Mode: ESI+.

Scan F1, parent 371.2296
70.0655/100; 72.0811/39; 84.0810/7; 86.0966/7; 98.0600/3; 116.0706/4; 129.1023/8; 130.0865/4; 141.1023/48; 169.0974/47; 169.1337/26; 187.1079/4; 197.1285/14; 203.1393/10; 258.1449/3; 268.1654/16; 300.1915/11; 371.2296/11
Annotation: Likely formula C17H30N4O5 ([M+H]+, ion C17H31N4O5+). Confidence 0.94. RT = 7.5 min.
Chance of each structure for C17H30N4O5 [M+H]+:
- COC(=O)C(C)NC(=O)C(NC(=O)C1CCCN1C(=O)C(C)N)C(C)C (in silico) 0.13
- something else 0.87
Fragment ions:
- 371.2296 precursor
- 300.1915 C14H26N3O4+
- 268.1654 C13H22N3O3+
- 203.1393 C9H19N2O3+
- 197.1285 C10H17N2O2+
- 169.1337 C9H17N2O+
- 169.0974 C8H13N2O2+
- 141.1023 C7H13N2O+
- 129.1023 C6H13N2O+
- 86.0966 C5H12N+
- 84.0810 C5H10N+
- 72.0811 C4H10N+
- 70.0655 C4H8N+

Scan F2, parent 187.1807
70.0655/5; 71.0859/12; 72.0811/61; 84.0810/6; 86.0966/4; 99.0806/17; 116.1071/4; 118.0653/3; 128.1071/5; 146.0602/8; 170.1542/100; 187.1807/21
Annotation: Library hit: putrescine-C6:0; C10H22N2O; [M+H]+; CCCCCC(=O)NCCCCN. RT = 7.7 min.
Fragment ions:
- 187.1807 precursor
- 170.1542 C10H20NO+
- 128.1071 C7H14NO+ from *CNC(=O)CCCCC
- 116.1071 C6H14NO+ from *NC(=O)CCCCC
- 99.0806 C6H11O+ from *C(=O)CCCCC
- 72.0811 C4H10N+ from *CCCCN
- 71.0859 C5H11+ from *CCCCC

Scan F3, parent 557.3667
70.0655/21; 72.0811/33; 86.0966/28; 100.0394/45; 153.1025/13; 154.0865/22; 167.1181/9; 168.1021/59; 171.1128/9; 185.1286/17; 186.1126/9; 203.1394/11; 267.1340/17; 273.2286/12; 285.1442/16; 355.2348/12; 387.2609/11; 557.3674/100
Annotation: Likely formula C26H48N6O7 ([M+H]+, ion C26H49N6O7+). Confidence 0.90. RT = 7.6 min.
Chance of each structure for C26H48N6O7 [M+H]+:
- NCCCCNC(=O)CCC(=O)NCCCCCNC(=O)CCC(=O)NCCCCCNC(=O)CCC(=O)O (in silico) 0.20
- something else 0.80
Fragment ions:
- 557.3674 precursor
- 387.2609 C18H35N4O5+
- 355.2348 C17H31N4O4+
- 285.1442 C13H21N2O5+
- 273.2286 C13H29N4O2+
- 267.1340 C13H19N2O4+
- 203.1394 C9H19N2O3+
- 186.1126 C9H16NO3+
- 185.1286 C9H17N2O2+
- 171.1128 C8H15N2O2+
- 168.1021 C9H14NO2+
- 167.1181 C9H15N2O+
- 154.0865 C8H12NO2+
- 153.1025 C8H13N2O+
- 100.0394 C4H6NO2+
- 86.0966 C5H12N+
- 72.0811 C4H10N+
- 70.0655 C4H8N+

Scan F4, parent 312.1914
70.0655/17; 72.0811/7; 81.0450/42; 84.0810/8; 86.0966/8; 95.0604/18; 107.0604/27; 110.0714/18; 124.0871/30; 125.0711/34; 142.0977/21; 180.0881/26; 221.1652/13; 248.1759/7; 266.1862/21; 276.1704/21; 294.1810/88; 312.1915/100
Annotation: Likely formula C15H25N3O4 ([M+H]+, ion C15H26N3O4+). Confidence 0.90. RT = 7.6 min.
Chance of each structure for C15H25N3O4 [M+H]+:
- O=C(O)CCCCCCCC(=O)NC(CO)Cc1cnc[nH]1 (in silico) 0.22
- something else 0.78
Fragment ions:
- 312.1915 precursor
- 294.1810 C15H24N3O3+
- 276.1704 C15H22N3O2+
- 266.1862 C14H24N3O2+
- 248.1759 C14H22N3O+
- 221.1652 C13H21N2O+
- 142.0977 C6H12N3O+
- 125.0711 C6H9N2O+
- 124.0871 C6H10N3+
- 110.0714 C5H8N3+
- 107.0604 C6H7N2+
- 95.0604 C5H7N2+
- 86.0966 C5H12N+
- 84.0810 C5H10N+
- 81.0450 C4H5N2+
- 72.0811 C4H10N+
- 70.0655 C4H8N+

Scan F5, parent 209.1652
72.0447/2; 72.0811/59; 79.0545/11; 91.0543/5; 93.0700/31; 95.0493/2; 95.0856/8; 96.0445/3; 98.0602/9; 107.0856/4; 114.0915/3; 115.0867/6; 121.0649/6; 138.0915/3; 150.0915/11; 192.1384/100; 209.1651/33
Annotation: Composition C12H21N2O+; not identified further. Confidence 0.99. RT = 7.6 min.
Fragment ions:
- 209.1651 precursor
- 192.1384 C12H18NO+
- 150.0915 C9H12NO+
- 121.0649 C8H9O+
- 115.0867 C5H11N2O+
- 107.0856 C8H11+
- 98.0602 C5H8NO+
- 95.0856 C7H11+
- 93.0700 C7H9+
- 91.0543 C7H7+
- 79.0545 C6H7+
- 72.0811 C4H10N+

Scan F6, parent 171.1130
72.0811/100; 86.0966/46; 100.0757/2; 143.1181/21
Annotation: Composition C8H15N2O2+; not identified further. May be an in-source fragment. Confidence 1.00. RT = 7.7 min.
Fragment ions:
- 143.1181 C7H15N2O+
- 86.0966 C5H12N+
- 72.0811 C4H10N+

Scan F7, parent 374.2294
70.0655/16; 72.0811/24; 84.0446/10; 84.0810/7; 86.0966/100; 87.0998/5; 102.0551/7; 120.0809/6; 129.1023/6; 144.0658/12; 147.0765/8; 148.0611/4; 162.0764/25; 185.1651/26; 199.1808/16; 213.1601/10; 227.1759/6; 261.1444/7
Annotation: Likely formula C17H31N3O6 ([M+H]+, ion C17H32N3O6+). Confidence 0.95. RT = 7.7 min.
Fragment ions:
- 261.1444 C11H21N2O5+
- 227.1759 C12H23N2O2+
- 213.1601 C11H21N2O2+
- 199.1808 C11H23N2O+
- 185.1651 C10H21N2O+
- 162.0764 C6H12NO4+
- 147.0765 C5H11N2O3+
- 144.0658 C6H10NO3+
- 129.1023 C6H13N2O+
- 120.0809 C8H10N+
- 102.0551 C4H8NO2+
- 86.0966 C5H12N+
- 84.0810 C5H10N+
- 84.0446 C4H6NO+
- 72.0811 C4H10N+
- 70.0655 C4H8N+

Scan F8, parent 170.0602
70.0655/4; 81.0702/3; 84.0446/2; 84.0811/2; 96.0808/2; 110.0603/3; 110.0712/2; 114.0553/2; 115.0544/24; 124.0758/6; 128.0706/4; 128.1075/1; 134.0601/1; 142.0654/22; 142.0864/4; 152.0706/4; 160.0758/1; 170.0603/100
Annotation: Composition C11H8NO+; not identified further. Confidence 1.00. RT = 7.6 min.
Fragment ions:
- 170.0603 precursor
- 142.0654 C10H8N+
- 115.0544 C9H7+

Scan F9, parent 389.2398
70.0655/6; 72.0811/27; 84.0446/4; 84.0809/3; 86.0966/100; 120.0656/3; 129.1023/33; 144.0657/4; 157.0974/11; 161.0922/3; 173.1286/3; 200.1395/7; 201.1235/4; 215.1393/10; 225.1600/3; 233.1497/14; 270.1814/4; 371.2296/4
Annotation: Likely formula C17H32N4O6 ([M+H]+, ion C17H33N4O6+). Confidence 0.98. RT = 7.6 min.
Fragment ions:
- 270.1814 C13H24N3O3+
- 233.1497 C10H21N2O4+
- 215.1393 C10H19N2O3+
- 200.1395 C9H18N3O2+
- 157.0974 C7H13N2O2+
- 144.0657 C6H10NO3+
- 129.1023 C6H13N2O+
- 86.0966 C5H12N+
- 72.0811 C4H10N+
- 70.0655 C4H8N+

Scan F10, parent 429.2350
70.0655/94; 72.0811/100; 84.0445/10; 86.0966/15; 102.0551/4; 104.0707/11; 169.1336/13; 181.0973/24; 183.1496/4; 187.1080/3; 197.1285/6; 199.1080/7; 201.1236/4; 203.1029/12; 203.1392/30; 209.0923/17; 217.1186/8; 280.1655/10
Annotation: Likely formula C19H32N4O7 ([M+H]+, ion C19H33N4O7+). Confidence 0.95. RT = 7.6 min.
Fragment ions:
- 280.1655 C14H22N3O3+
- 217.1186 C9H17N2O4+
- 209.0923 C10H13N2O3+
- 203.1392 C9H19N2O3+
- 203.1029 C8H15N2O4+
- 199.1080 C9H15N2O3+
- 197.1285 C10H17N2O2+
- 181.0973 C9H13N2O2+
- 169.1336 C9H17N2O+
- 104.0707 C4H10NO2+
- 102.0551 C4H8NO2+
- 86.0966 C5H12N+
- 84.0445 C4H6NO+
- 72.0811 C4H10N+
- 70.0655 C4H8N+

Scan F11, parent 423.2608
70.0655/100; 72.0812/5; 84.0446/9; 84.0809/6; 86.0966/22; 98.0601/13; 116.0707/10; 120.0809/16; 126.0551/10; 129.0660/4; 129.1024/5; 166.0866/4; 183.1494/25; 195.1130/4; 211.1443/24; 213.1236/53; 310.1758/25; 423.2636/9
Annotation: Likely formula C21H34N4O5 ([M+H]+, ion C21H35N4O5+). Confidence 0.93. RT = 7.6 min.
Chance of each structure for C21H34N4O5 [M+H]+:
- CC(C)CC(NC(=O)C1CCCN1)C(=O)N1CCCC1C(=O)N1CCCC1C(=O)O (in silico) 0.07
- CCC(C)C(NC(=O)C1CCCN1)C(=O)N1CCCC1C(=O)N1CCCC1C(=O)O (in silico) 0.06
- something else 0.87
Fragment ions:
- 423.2636 precursor
- 310.1758 C15H24N3O4+
- 213.1236 C10H17N2O3+
- 211.1443 C11H19N2O2+
- 183.1494 C10H19N2O+
- 129.1024 C6H13N2O+
- 126.0551 C6H8NO2+
- 120.0809 C8H10N+
- 116.0707 C5H10NO2+
- 98.0601 C5H8NO+
- 86.0966 C5H12N+
- 84.0809 C5H10N+
- 84.0446 C4H6NO+
- 72.0812 C4H10N+
- 70.0655 C4H8N+

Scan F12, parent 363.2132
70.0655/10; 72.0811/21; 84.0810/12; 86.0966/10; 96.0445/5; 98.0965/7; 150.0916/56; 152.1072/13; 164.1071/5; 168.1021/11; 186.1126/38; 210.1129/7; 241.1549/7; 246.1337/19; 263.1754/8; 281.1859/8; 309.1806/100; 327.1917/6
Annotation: Likely formula C16H30N2O7 ([M+H]+, ion C16H31N2O7+). Confidence 0.74. RT = 7.6 min.
Fragment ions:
- 327.1917 C16H27N2O5+
- 309.1806 C16H25N2O4+
- 281.1859 C15H25N2O3+
- 263.1754 C15H23N2O2+
- 246.1337 C11H20NO5+
- 241.1549 C12H21N2O3+
- 186.1126 C9H16NO3+
- 168.1021 C9H14NO2+
- 164.1071 C10H14NO+
- 152.1072 C9H14NO+
- 150.0916 C9H12NO+
- 98.0965 C6H12N+
- 96.0445 C5H6NO+
- 86.0966 C5H12N+
- 84.0810 C5H10N+
- 72.0811 C4H10N+
- 70.0655 C4H8N+

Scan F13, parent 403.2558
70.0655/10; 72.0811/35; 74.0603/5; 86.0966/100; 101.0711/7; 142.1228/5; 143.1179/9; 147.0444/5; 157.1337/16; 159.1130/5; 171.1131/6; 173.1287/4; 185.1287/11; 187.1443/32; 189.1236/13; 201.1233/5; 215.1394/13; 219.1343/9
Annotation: Likely formula C18H34N4O6 ([M+H]+, ion C18H35N4O6+). Confidence 0.91. RT = 7.8 min.
Fragment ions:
- 219.1343 C9H19N2O4+
- 215.1394 C10H19N2O3+
- 201.1233 C9H17N2O3+
- 189.1236 C8H17N2O3+
- 187.1443 C9H19N2O2+
- 185.1287 C9H17N2O2+
- 173.1287 C8H17N2O2+
- 171.1131 C8H15N2O2+
- 159.1130 C7H15N2O2+
- 157.1337 C8H17N2O+
- 147.0444 C9H7O2+
- 143.1179 C7H15N2O+
- 142.1228 C8H16NO+
- 101.0711 C4H9N2O+
- 86.0966 C5H12N+
- 74.0603 C3H8NO+
- 72.0811 C4H10N+
- 70.0655 C4H8N+

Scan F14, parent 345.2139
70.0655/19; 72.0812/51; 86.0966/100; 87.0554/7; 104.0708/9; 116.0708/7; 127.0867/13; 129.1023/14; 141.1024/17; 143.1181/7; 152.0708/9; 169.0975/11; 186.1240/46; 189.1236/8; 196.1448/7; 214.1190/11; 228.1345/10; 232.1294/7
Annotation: Likely formula C15H28N4O5 ([M+H]+, ion C15H29N4O5+). Confidence 0.96. RT = 7.7 min.
Chance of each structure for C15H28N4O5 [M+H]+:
- Asn-Val-Ile, CCC(C)C(NC(=O)C(NC(=O)C(N)CC(N)=O)C(C)C)C(=O)O 0.16
- Asn-Val-Leu, CC(C)CC(NC(=O)C(NC(=O)C(N)CC(N)=O)C(C)C)C(=O)O 0.06
- something else 0.78
Fragment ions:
- 232.1294 C9H18N3O4+
- 228.1345 C10H18N3O3+
- 214.1190 C9H16N3O3+
- 196.1448 C10H18N3O+
- 189.1236 C8H17N2O3+
- 186.1240 C8H16N3O2+
- 169.0975 C8H13N2O2+
- 152.0708 C8H10NO2+
- 143.1181 C7H15N2O+
- 141.1024 C7H13N2O+
- 129.1023 C6H13N2O+
- 127.0867 C6H11N2O+
- 116.0708 C5H10NO2+
- 104.0708 C4H10NO2+
- 87.0554 C3H7N2O+
- 86.0966 C5H12N+
- 72.0812 C4H10N+
- 70.0655 C4H8N+

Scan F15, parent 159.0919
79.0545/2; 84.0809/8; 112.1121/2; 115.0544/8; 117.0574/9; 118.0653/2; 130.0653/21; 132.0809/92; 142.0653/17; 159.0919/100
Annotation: Composition C10H11N2+; not identified further. May be an in-source fragment. Confidence 1.00. RT = 7.6 min.
Fragment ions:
- 159.0919 precursor
- 142.0653 C10H8N+
- 132.0809 C9H10N+
- 130.0653 C9H8N+
- 115.0544 C9H7+

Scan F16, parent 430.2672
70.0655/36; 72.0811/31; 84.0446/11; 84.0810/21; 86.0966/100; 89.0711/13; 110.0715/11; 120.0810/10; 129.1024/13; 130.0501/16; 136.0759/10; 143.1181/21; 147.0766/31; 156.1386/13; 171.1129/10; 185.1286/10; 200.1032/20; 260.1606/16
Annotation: Likely formula C19H35N5O6 ([M+H]+, ion C19H36N5O6+). Confidence 0.94. RT = 7.7 min.
Fragment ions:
- 260.1606 C11H22N3O4+
- 200.1032 C8H14N3O3+
- 185.1286 C9H17N2O2+
- 171.1129 C8H15N2O2+
- 156.1386 C9H18NO+
- 147.0766 C5H11N2O3+
- 143.1181 C7H15N2O+
- 136.0759 C8H10NO+
- 130.0501 C5H8NO3+
- 129.1024 C6H13N2O+
- 120.0810 C8H10N+
- 110.0715 C5H8N3+
- 89.0711 C3H9N2O+
- 86.0966 C5H12N+
- 84.0810 C5H10N+
- 84.0446 C4H6NO+
- 72.0811 C4H10N+
- 70.0655 C4H8N+

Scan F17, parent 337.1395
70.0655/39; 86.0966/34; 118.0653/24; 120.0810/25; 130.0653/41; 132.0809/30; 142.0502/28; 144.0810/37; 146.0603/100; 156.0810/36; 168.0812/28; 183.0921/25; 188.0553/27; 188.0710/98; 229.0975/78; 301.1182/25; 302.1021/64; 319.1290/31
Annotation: Likely formula C16H20N2O6 ([M+H]+, ion C16H21N2O6+). Confidence 0.98. RT = 7.7 min.
Chance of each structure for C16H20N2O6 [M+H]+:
- NC(Cc1cn(C2OCC(O)C(O)C2O)c2ccccc12)C(=O)O 0.08
- NC(Cc1c(C2OCC(O)C(O)C2O)[nH]c2ccccc12)C(=O)O 0.08
- NC(Cc1cn(C2OC(CO)C(O)C2O)c2ccccc12)C(=O)O (in silico) 0.05
- O=C(O)C1Cc2c([nH]c3ccccc23)C(C(O)C(O)C(O)CO)N1 0.05
- something else 0.74
Fragment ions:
- 319.1290 C16H19N2O5+
- 302.1021 C16H16NO5+
- 301.1182 C16H17N2O4+
- 229.0975 C13H13N2O2+
- 188.0710 C11H10NO2+
- 188.0553 C7H10NO5+
- 183.0921 C12H11N2+
- 168.0812 C12H10N+
- 156.0810 C11H10N+
- 146.0603 C9H8NO+
- 144.0810 C10H10N+
- 142.0502 C6H8NO3+
- 132.0809 C9H10N+
- 130.0653 C9H8N+
- 120.0810 C8H10N+
- 118.0653 C8H8N+
- 86.0966 C5H12N+
- 70.0655 C4H8N+

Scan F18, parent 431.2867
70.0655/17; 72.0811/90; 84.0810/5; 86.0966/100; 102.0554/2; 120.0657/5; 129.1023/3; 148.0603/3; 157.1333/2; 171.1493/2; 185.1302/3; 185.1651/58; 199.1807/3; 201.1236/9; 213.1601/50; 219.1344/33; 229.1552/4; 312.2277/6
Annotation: Likely formula C20H38N4O6 ([M+H]+, ion C20H39N4O6+). Confidence 0.98. RT = 7.7 min.
Fragment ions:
- 312.2277 C16H30N3O3+
- 229.1552 C11H21N2O3+
- 219.1344 C9H19N2O4+
- 213.1601 C11H21N2O2+
- 201.1236 C9H17N2O3+
- 185.1651 C10H21N2O+
- 120.0657 C4H10NO3+
- 86.0966 C5H12N+
- 84.0810 C5H10N+
- 72.0811 C4H10N+
- 70.0655 C4H8N+

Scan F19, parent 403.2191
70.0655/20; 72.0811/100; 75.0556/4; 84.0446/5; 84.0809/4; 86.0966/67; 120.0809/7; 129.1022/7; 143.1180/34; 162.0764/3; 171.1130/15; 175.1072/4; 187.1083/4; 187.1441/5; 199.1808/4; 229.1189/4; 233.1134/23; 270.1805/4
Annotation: Likely formula C17H30N4O7 ([M+H]+, ion C17H31N4O7+). Confidence 0.98. RT = 7.6 min.
Chance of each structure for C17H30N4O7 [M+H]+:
- CC(C)CC(NC(=O)CN)C(=O)NC(C(=O)NC(CC(=O)O)C(=O)O)C(C)C (in silico) 0.07
- CCC(C)C(NC(=O)CN)C(=O)NC(C(=O)NC(CC(=O)O)C(=O)O)C(C)C (in silico) 0.04
- something else 0.89
Fragment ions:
- 270.1805 C13H24N3O3+
- 233.1134 C9H17N2O5+
- 229.1189 C10H17N2O4+
- 187.1441 C9H19N2O2+
- 175.1072 C7H15N2O3+
- 171.1130 C8H15N2O2+
- 143.1180 C7H15N2O+
- 129.1022 C6H13N2O+
- 120.0809 C8H10N+
- 86.0966 C5H12N+
- 84.0809 C5H10N+
- 84.0446 C4H6NO+
- 75.0556 C2H7N2O+
- 72.0811 C4H10N+
- 70.0655 C4H8N+

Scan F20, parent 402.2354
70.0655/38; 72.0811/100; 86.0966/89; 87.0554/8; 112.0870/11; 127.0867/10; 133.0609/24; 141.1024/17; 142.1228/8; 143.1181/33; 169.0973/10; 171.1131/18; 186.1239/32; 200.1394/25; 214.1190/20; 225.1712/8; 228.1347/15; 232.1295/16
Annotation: Likely formula C17H31N5O6 ([M+H]+, ion C17H32N5O6+). Confidence 0.99. RT = 7.5 min.
Fragment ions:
- 232.1295 C9H18N3O4+
- 228.1347 C10H18N3O3+
- 225.1712 C11H21N4O+
- 214.1190 C9H16N3O3+
- 200.1394 C9H18N3O2+
- 186.1239 C8H16N3O2+
- 171.1131 C8H15N2O2+
- 169.0973 C8H13N2O2+
- 143.1181 C7H15N2O+
- 142.1228 C8H16NO+
- 141.1024 C7H13N2O+
- 133.0609 C4H9N2O3+
- 127.0867 C6H11N2O+
- 112.0870 C5H10N3+
- 87.0554 C3H7N2O+
- 86.0966 C5H12N+
- 72.0811 C4H10N+
- 70.0655 C4H8N+

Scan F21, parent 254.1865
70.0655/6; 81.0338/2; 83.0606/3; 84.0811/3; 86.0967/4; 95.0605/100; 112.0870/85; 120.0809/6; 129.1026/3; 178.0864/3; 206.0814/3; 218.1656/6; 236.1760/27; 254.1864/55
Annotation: Likely formula C13H23N3O2 ([M+H]+, ion C13H24N3O2+). Likely class: Fatty Acyls. Confidence 0.97. RT = 7.6 min.
Chance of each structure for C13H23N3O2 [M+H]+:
- CCCCCC(O)CC(=O)NCCc1cnc[nH]1 (in silico) 0.14
- something else 0.86
Fragment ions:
- 254.1864 precursor
- 236.1760 C13H22N3O+
- 218.1656 C13H20N3+
- 120.0809 C8H10N+
- 112.0870 C5H10N3+
- 95.0605 C5H7N2+
- 86.0967 C5H12N+
- 70.0655 C4H8N+

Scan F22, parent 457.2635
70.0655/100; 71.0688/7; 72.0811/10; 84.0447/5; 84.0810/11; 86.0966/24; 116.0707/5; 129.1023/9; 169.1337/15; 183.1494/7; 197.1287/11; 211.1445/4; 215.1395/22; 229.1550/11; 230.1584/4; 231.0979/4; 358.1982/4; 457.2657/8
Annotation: Likely formula C21H36N4O7 ([M+H]+, ion C21H37N4O7+). Confidence 0.98. RT = 7.7 min.
Fragment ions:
- 457.2657 precursor
- 358.1982 C16H28N3O6+
- 231.0979 C9H15N2O5+
- 229.1550 C11H21N2O3+
- 215.1395 C10H19N2O3+
- 211.1445 C11H19N2O2+
- 197.1287 C10H17N2O2+
- 183.1494 C10H19N2O+
- 169.1337 C9H17N2O+
- 129.1023 C6H13N2O+
- 116.0707 C5H10NO2+
- 86.0966 C5H12N+
- 84.0810 C5H10N+
- 84.0447 C4H6NO+
- 72.0811 C4H10N+
- 70.0655 C4H8N+

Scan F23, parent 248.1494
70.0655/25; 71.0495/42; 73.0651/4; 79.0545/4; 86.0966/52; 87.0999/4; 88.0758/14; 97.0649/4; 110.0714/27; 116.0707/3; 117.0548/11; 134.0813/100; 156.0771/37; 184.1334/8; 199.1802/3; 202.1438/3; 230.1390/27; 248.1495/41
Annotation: Likely formula C11H21NO5 ([M+H]+, ion C11H22NO5+). Confidence 0.99. RT = 7.7 min.
Fragment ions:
- 248.1495 precursor
- 230.1390 C11H20NO4+
- 184.1334 C10H18NO2+
- 134.0813 C5H12NO3+
- 117.0548 C5H9O3+
- 97.0649 C6H9O+
- 88.0758 C4H10NO+
- 86.0966 C5H12N+
- 71.0495 C4H7O+
- 70.0655 C4H8N+

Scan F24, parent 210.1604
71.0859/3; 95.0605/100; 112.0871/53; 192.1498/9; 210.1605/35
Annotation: Likely formula C11H19N3O ([M+H]+, ion C11H20N3O+). Confidence 1.00. RT = 7.7 min.
Fragment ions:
- 210.1605 precursor
- 192.1498 C11H18N3+
- 112.0871 C5H10N3+
- 95.0605 C5H7N2+

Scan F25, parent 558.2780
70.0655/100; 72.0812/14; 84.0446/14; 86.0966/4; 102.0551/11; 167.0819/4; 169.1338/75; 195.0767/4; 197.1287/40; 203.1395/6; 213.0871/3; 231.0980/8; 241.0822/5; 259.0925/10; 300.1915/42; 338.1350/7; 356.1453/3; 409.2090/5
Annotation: Likely formula C24H39N5O10 ([M+H]+, ion C24H40N5O10+). Confidence 0.96. RT = 7.7 min.
Fragment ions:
- 338.1350 C15H20N3O6+
- 300.1915 C14H26N3O4+
- 259.0925 C10H15N2O6+
- 241.0822 C10H13N2O5+
- 231.0980 C9H15N2O5+
- 203.1395 C9H19N2O3+
- 197.1287 C10H17N2O2+
- 195.0767 C9H11N2O3+
- 169.1338 C9H17N2O+
- 102.0551 C4H8NO2+
- 84.0446 C4H6NO+
- 72.0812 C4H10N+
- 70.0655 C4H8N+

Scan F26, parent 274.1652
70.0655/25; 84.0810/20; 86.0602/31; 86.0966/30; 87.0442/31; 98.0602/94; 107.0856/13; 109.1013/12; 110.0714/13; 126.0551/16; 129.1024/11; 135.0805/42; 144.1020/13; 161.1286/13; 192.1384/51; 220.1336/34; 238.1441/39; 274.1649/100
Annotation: Likely formula C13H23NO5 ([M+H]+, ion C13H24NO5+). Confidence 0.94. RT = 7.5 min.
Fragment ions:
- 274.1649 precursor
- 238.1441 C13H20NO3+
- 220.1336 C13H18NO2+
- 192.1384 C12H18NO+
- 144.1020 C7H14NO2+
- 135.0805 C9H11O+
- 126.0551 C6H8NO2+
- 109.1013 C8H13+
- 107.0856 C8H11+
- 98.0602 C5H8NO+
- 87.0442 C4H7O2+
- 86.0966 C5H12N+
- 86.0602 C4H8NO+
- 84.0810 C5H10N+
- 70.0655 C4H8N+

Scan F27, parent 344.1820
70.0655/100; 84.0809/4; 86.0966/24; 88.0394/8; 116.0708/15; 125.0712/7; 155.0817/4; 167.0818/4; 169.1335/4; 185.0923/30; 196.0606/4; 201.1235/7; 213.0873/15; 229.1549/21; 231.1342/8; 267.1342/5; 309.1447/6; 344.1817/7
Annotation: Composition C15H26N3O6+; not identified further. Confidence 0.98. RT = 7.7 min.
Fragment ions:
- 344.1817 precursor
- 309.1447 C15H21N2O5+
- 267.1342 C13H19N2O4+
- 231.1342 C10H19N2O4+
- 229.1549 C11H21N2O3+
- 213.0873 C9H13N2O4+
- 201.1235 C9H17N2O3+
- 185.0923 C8H13N2O3+
- 167.0818 C8H11N2O2+
- 155.0817 C7H11N2O2+
- 125.0712 C6H9N2O+
- 116.0708 C5H10NO2+
- 88.0394 C3H6NO2+
- 86.0966 C5H12N+
- 70.0655 C4H8N+

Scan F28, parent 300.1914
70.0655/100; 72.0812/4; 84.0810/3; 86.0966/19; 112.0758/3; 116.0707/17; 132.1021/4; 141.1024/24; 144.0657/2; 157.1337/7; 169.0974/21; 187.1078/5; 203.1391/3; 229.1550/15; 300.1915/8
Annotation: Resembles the [M+H]+ spectrum of diprotin A (CCC(C)C(N)C(=O)N1CCCC1C(=O)NC(C(=O)O)C(C)CC, m/z 342.2387); the precursor differs by -C3H6. Formula C14H25N3O4, [M+H]+. Treat the relationship as a lead only. RT = 7.6 min.
Fragment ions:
- 300.1915 precursor
- 229.1550 C11H21N2O3+
- 187.1078 C8H15N2O3+
- 169.0974 C8H13N2O2+
- 141.1024 C7H13N2O+
- 132.1021 C6H14NO2+
- 116.0707 C5H10NO2+
- 86.0966 C5H12N+
- 84.0810 C5H10N+
- 72.0812 C4H10N+
- 70.0655 C4H8N+

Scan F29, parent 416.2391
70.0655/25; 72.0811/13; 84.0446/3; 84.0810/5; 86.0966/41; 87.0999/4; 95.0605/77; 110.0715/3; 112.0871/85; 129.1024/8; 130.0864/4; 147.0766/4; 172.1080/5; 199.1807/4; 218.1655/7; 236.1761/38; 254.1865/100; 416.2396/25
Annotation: Likely formula C19H33N3O7 ([M+H]+, ion C19H34N3O7+). Likely class: Fatty Acyls. Confidence 0.82. RT = 7.5 min.
Chance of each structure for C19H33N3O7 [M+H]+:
- O=C(CCCCCCCOC1OC(CO)C(O)C(O)C1O)NCCc1cnc[nH]1 (in silico) 0.06
- CC(CCCCCC(=O)NCCc1cnc[nH]1)OC1OC(CO)C(O)C(O)C1O (in silico) 0.06
- CCCCCC(CC(=O)NCCc1cnc[nH]1)OC1OC(CO)C(O)C(O)C1O (in silico) 0.04
- something else 0.84
Fragment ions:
- 416.2396 precursor
- 254.1865 C13H24N3O2+
- 236.1761 C13H22N3O+
- 218.1655 C13H20N3+
- 199.1807 C11H23N2O+
- 172.1080 C7H14N3O2+
- 130.0864 C6H12NO2+
- 129.1024 C6H13N2O+
- 112.0871 C5H10N3+
- 95.0605 C5H7N2+
- 86.0966 C5H12N+
- 84.0810 C5H10N+
- 72.0811 C4H10N+
- 70.0655 C4H8N+

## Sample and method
Source: Solanum lycopersicum
MS platform: Q Exactive
Method: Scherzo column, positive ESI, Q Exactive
Material: Mesocarp
Extract: methanol-water (1:1)
Data set: Tomato Endophyte Positive Mode
Tags: Tomato, Endophyte
